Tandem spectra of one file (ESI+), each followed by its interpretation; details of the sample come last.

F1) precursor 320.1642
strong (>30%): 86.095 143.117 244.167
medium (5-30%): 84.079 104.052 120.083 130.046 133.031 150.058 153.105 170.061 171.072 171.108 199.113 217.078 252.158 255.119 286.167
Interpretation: C13H26N3O4S+; most likely C13H25N3O4S as [M+H]+. No structure assigned. Estimated probability 0.97. Retention 1.9 min.
Annotated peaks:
217.078 C12H13N2S+
150.058 C5H12NO2S+
143.117 C7H15N2O+
133.031 C5H9O2S+
104.052 C4H10NS+
86.095 C5H12N+
Possible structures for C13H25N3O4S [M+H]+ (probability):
Gly-Leu-Met, CSCCC(NC(=O)C(CC(C)C)NC(=O)CN)C(=O)O 7%
Gly-Ile-Met, CCC(C)C(NC(=O)CN)C(=O)NC(CCSC)C(=O)O 4%
Leu-Gly-Met, CSCCC(NC(=O)CNC(=O)C(N)CC(C)C)C(=O)O 4%
not listed 85%

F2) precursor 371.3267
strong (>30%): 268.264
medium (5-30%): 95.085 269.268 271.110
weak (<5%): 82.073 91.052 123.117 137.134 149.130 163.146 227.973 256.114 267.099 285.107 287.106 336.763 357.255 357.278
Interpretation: Composition C21H43N2O3+; not identified further. Estimated probability 0.99. Retention 4.1 min.
Annotated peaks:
268.264 C17H34NO+
95.085 C7H11+

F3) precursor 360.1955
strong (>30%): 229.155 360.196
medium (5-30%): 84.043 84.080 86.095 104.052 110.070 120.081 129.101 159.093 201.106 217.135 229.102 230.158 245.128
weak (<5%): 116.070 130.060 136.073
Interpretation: C16H30N3O4S+; most likely C16H29N3O4S as [M+H]+. No structure assigned. Estimated probability 0.91. Retention 2.4 min.
Annotated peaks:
360.196 precursor
245.128 C14H17N2O2+
229.155 C11H21N2O3+
217.135 C10H21N2OS+
201.106 C9H17N2OS+
130.060 C4H8N3O2+
129.101 C6H13N2O+
116.070 C5H10NO2+
110.070 C5H8N3+
104.052 C4H10NS+
86.095 C5H12N+
84.080 C5H10N+
84.043 C4H6NO+
Possible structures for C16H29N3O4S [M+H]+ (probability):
Met-Pro-Ile, CCC(C)C(NC(=O)C1CCCN1C(=O)C(N)CCSC)C(=O)O 10%
Met-Pro-Leu, CSCCC(N)C(=O)N1CCCC1C(=O)NC(CC(C)C)C(=O)O 5%
not listed 85%

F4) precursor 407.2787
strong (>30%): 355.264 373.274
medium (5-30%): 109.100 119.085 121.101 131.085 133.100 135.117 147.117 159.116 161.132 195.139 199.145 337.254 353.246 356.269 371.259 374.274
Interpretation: Level 3: related to the [M+H-H2O]+ ion of 1beta,3alpha,7alpha-Trihydroxy-5beta-cholan-24-oic Acid, CC(CCC(=O)O)C1CCC2C3C(O)CC4CC(O)CC(O)C4(C)C3CCC12C, with +O (+15.9949 Da). Ion formula C24H39O5+. Treat the relationship as a lead only. Retention 3.4 min.
Annotated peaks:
371.259 C24H35O3+ (loss of 2 H2O)
353.246 C24H33O2+ (loss of 3 H2O)
161.132 C12H17+
159.116 C12H15+
147.117 C11H15+
135.117 C10H15+
133.100 C10H13+
131.085 C10H11+
121.101 C9H13+
119.085 C9H11+
109.100 C8H13+

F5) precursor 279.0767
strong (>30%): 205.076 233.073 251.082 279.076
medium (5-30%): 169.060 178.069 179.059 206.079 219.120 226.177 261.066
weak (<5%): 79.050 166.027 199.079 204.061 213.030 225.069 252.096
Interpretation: C16H11N2O3+; most likely C16H10N2O3 as [M+H]+. No structure assigned. Estimated probability 0.94. Retention 3.2 min.
Annotated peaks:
279.076 precursor
261.066 C16H9N2O2+ (loss of H2O)
251.082 C15H11N2O2+ (loss of CO)
205.076 C14H9N2+ (loss of C2H2O3)
179.059 C12H7N2+
Possible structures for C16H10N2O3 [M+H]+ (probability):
1-(furan-3-yl)-9H-pyrido[3,4-b]indole-3-carboxylic acid, O=C(O)c1cc2c([nH]c3ccccc32)c(-c2ccoc2)n1 34%
Dehydroxymethylflazine, O=C(O)c1cc2c([nH]c3ccccc32)c(-c2ccco2)n1 8%
11-oxo-5,10-dihydroindolo[3,2-b]quinoline-9-carboxylic acid, O=C(O)c1cccc2c1[nH]c1c(=O)c3ccccc3[nH]c12 5%
O=C(O)c1ccnc2cc(-c3cc4ccccc4o3)[nH]c12 4%
not listed 49%

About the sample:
Species named by the depositors: Homo sapiens
Acquired on: maXis
Extract: SPE, 100% methanol elution
Medium: brain heart infusion broth
Setting: anaerobic
Method: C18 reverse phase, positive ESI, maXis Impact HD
Material: culture supernatant
Strain: Gardnerella vaginalis JCP8151A
Project: HMP cultures full set
Keywords: bacteria, cultures, gut
